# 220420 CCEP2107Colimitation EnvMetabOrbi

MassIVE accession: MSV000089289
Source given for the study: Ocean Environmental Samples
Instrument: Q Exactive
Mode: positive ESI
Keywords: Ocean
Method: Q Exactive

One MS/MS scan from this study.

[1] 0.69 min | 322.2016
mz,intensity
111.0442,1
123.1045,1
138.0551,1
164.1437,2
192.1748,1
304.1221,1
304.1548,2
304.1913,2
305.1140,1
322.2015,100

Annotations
1 (322.2016): The ion is C18H28NO4+. (p = 0.98).
Peak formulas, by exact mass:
  322.2015: C18H28NO4+ (precursor)
  304.1913: C18H26NO3+
  192.1748: C13H22N+
  164.1437: C11H18N+
  138.0551: C7H8NO2+
  111.0442: C6H7O2+
